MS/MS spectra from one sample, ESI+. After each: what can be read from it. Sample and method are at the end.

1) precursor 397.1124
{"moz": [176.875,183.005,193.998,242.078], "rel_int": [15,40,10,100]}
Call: No confident match or formula. RT = 6.8 min

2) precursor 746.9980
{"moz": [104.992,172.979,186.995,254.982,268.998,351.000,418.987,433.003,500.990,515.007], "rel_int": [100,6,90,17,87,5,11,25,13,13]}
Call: No annotation. RT = 7.6 min

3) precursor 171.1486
{"moz": [55.055,72.045,83.086,89.071,171.149], "rel_int": [5,69,17,85,100], "assignment": ["C4H7+","C3H6NO+","C6H11+","C3H9N2O+","C9H19N2O+ precursor"]}
Call: C9H19N2O+; most likely C9H18N2O as [M+H]+. No structure assigned. RT = 6.8 min.
Ranked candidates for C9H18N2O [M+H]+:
- 0.28 3-Cyclohexyl-1,1-dimethylurea, CN(C)C(=O)NC1CCCCC1
- 0.72 something else

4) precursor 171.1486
{"moz": [55.055,72.045,83.086,89.071,171.149], "rel_int": [5,66,15,76,100], "assignment": ["C4H7+","C3H6NO+","C6H11+","C3H9N2O+","C9H19N2O+ precursor"]}
Call: C9H19N2O+; most likely C9H18N2O as [M+H]+. No structure assigned. RT = 6.6 min.
Ranked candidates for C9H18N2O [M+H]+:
- 0.28 3-Cyclohexyl-1,1-dimethylurea, CN(C)C(=O)NC1CCCCC1
- 0.72 something else

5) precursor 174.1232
{"moz": [57.045,71.061,86.060,87.044,88.087,104.071,125.071,143.081,174.123], "rel_int": [14,22,5,28,3,13,6,6,100], "assignment": ["C2H5N2+","C3H7N2+","C4H8NO+","C4H7O2+","C3H10N3+","C4H10NO2+","C6H9N2O+","C6H11N2O2+","C7H16N3O2+ precursor"]}
Call: C7H16N3O2+; most likely C7H15N3O2 as [M+H]+. No structure assigned. RT = 7.0 min.
Ranked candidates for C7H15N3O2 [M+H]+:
- 0.21 CN=C(NC)NCCCC(=O)O (in silico)
- 0.79 something else

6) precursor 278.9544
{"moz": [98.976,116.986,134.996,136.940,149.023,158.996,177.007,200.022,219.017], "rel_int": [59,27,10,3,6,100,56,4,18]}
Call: Not annotated. RT = 6.9 min

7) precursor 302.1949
{"moz": [81.070,84.081,85.029,95.086,102.092,123.080,123.117,128.107,302.195], "rel_int": [18,4,32,12,97,5,23,3,100], "assignment": ["C6H9+","C5H10N+","C4H5O2+","C7H11+","C5H12NO+","C8H11O+","C9H15+","","C15H28NO5+ precursor"]}
Call: C15H28NO5+; most likely C15H27NO5 as [M+H]+. No structure assigned. RT = 5.8 min.
Ranked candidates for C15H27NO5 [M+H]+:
- 0.58 CC1(C)CC(OC(=O)CCC(=O)O)CC(C)(C)N1CCO
- 0.05 CC1(C)CC(O)CC(C)(C)N1CCOC(=O)CCC(=O)O
- 0.04 CCON1C(C)(C)CC(OC(=O)CCC(=O)O)CC1(C)C
- 0.03 CC(O)N1C(C)(C)CC(OC(=O)CCC(=O)O)CC1(C)C
- 0.30 something else

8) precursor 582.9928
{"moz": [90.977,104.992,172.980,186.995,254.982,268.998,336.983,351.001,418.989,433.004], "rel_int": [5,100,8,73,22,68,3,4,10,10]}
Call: No annotation. RT = 7.8 min

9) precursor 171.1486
{"moz": [55.055,72.045,83.086,89.071,153.102,171.149], "rel_int": [5,69,15,77,5,100], "assignment": ["C4H7+","C3H6NO+","C6H11+","C3H9N2O+","","C9H19N2O+ precursor"]}
Call: C9H19N2O+; most likely C9H18N2O as [M+H]+. No structure assigned. RT = 8.1 min.
Ranked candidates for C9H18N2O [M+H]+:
- 0.28 3-Cyclohexyl-1,1-dimethylurea, CN(C)C(=O)NC1CCCCC1
- 0.72 something else

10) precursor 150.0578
{"moz": [56.050,61.011,74.024,74.061,85.029,87.027,102.055,104.053,132.102,133.032,150.058], "rel_int": [97,49,6,8,3,15,30,100,3,73,10], "assignment": ["C3H6N+","C2H5S+","C2H4NO2+","C3H8NO+","C4H5O2+","C4H7S+","C4H8NO2+","C4H10NS+","","C5H9O2S+","C5H12NO2S+ precursor"]}
Call: Putatively Methionine (C5H11NO2S, [M+H]+): C(=O)(O)C(N)CCSC Isomers are not excluded. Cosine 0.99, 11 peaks. RT = 6.3 min

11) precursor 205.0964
{"moz": [118.066,132.080,144.081,146.060,149.023,159.092,170.060,188.070], "rel_int": [6,5,14,93,11,4,5,100], "assignment": ["C8H8N+","C9H10N+","C10H10N+","C9H8NO+","","C10H11N2+","C11H8NO+","C11H10NO2+"]}
Call: Level 2: Tryptophan | C11H12N2O2 | [M+H]+ | c1ccc2[nH]cc(CC(N)C(=O)O)c2c1 Ambiguous: O=C(O)CNCc1c[nH]c2ccccc12 fits too. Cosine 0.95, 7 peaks. RT = 5.8 min

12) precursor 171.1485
{"moz": [55.055,72.045,83.086,89.071,171.149], "rel_int": [6,62,16,75,100], "assignment": ["C4H7+","C3H6NO+","C6H11+","C3H9N2O+","C9H19N2O+ precursor"]}
Call: C9H19N2O+; most likely C9H18N2O as [M+H]+. No structure assigned. RT = 6.2 min.
Ranked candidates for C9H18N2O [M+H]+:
- 0.28 3-Cyclohexyl-1,1-dimethylurea, CN(C)C(=O)NC1CCCCC1
- 0.72 something else

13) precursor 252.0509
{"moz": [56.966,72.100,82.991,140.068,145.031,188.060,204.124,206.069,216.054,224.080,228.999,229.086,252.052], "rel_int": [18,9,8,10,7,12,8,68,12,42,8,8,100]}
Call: Unknown. RT = 5.9 min

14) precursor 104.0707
{"moz": [58.066,60.081,104.071], "rel_int": [100,6,14], "assignment": ["C3H8N+","C3H10N+","C4H10NO2+ precursor"]}
Call: The ion is C4H10NO2+. May be an in-source fragment. RT = 7.0 min

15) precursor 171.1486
{"moz": [55.055,72.045,83.086,89.071,171.149], "rel_int": [5,68,15,80,100], "assignment": ["C4H7+","C3H6NO+","C6H11+","C3H9N2O+","C9H19N2O+ precursor"]}
Call: C9H19N2O+; most likely C9H18N2O as [M+H]+. No structure assigned. RT = 7.0 min.
Ranked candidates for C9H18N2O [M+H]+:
- 0.28 3-Cyclohexyl-1,1-dimethylurea, CN(C)C(=O)NC1CCCCC1
- 0.72 something else

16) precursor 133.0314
{"moz": [58.996,61.011,77.006,85.011,85.029,87.027,87.100,133.032], "rel_int": [8,55,4,7,11,100,4,25], "assignment": ["C2H3S+","C2H5S+","","C4H5S+","C4H5O2+","C4H7S+","","C5H9O2S+ precursor"]}
Call: The ion is C5H9O2S+. RT = 6.3 min

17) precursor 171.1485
{"moz": [55.055,62.982,72.045,83.086,89.071,171.149], "rel_int": [6,3,64,16,84,100], "assignment": ["C4H7+","","C3H6NO+","C6H11+","C3H9N2O+","C9H19N2O+ precursor"]}
Call: C9H19N2O+; most likely C9H18N2O as [M+H]+. No structure assigned. RT = 6.0 min.
Ranked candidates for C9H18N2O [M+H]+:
- 0.28 3-Cyclohexyl-1,1-dimethylurea, CN(C)C(=O)NC1CCCCC1
- 0.72 something else

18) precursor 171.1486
{"moz": [55.055,72.045,83.086,89.071,125.071,171.149], "rel_int": [6,66,18,80,6,100], "assignment": ["C4H7+","C3H6NO+","C6H11+","C3H9N2O+","","C9H19N2O+ precursor"]}
Call: C9H19N2O+; most likely C9H18N2O as [M+H]+. No structure assigned. RT = 7.2 min.
Ranked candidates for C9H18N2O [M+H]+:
- 0.28 3-Cyclohexyl-1,1-dimethylurea, CN(C)C(=O)NC1CCCCC1
- 0.72 something else

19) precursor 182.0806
{"moz": [91.055,95.049,119.049,123.044,136.075,147.044,165.054,182.081], "rel_int": [10,4,26,39,100,18,38,4], "assignment": ["C7H7+","C6H7O+","C8H7O+","C7H7O2+","C8H10NO+","C9H7O2+","C9H9O3+","C9H12NO3+ precursor"]}
Call: Level 2: Tyrosine | C9H11NO3 | [M+H]+ | Oc1ccc(CC(N)C(=O)O)cc1 Isomers are not excluded. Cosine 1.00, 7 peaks. RT = 7.0 min

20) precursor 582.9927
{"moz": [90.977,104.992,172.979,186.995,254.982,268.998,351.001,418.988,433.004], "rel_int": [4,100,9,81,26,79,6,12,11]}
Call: Unknown. RT = 8.0 min

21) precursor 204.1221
{"moz": [60.081,85.029,144.102,145.049,204.123], "rel_int": [15,100,4,13,39], "assignment": ["C3H10N+","C4H5O2+","C7H14NO2+","C6H9O4+","C9H18NO4+ precursor"]}
Call: The ion is C9H18NO4+. RT = 7.0 min

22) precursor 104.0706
{"moz": [58.066,60.081,104.071], "rel_int": [100,16,13], "assignment": ["C3H8N+","C3H10N+","C4H10NO2+ precursor"]}
Call: C4H10NO2+; most likely C4H9NO2 as [M+H]+. No structure assigned. RT = 6.9 min.
Ranked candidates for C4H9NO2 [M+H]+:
- 0.28 2-aminobutyric acid, CCC(N)C(=O)O
- 0.04 Dimethylglycine, CN(C)CC(=O)O
- 0.03 N-Ethylglycine, CCNCC(=O)O
- 0.65 something else

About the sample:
Source: Homo sapiens
Acquired on: Q-Exactive HF
Run details: time: after training; treatment: after mindfulness training
Dataset: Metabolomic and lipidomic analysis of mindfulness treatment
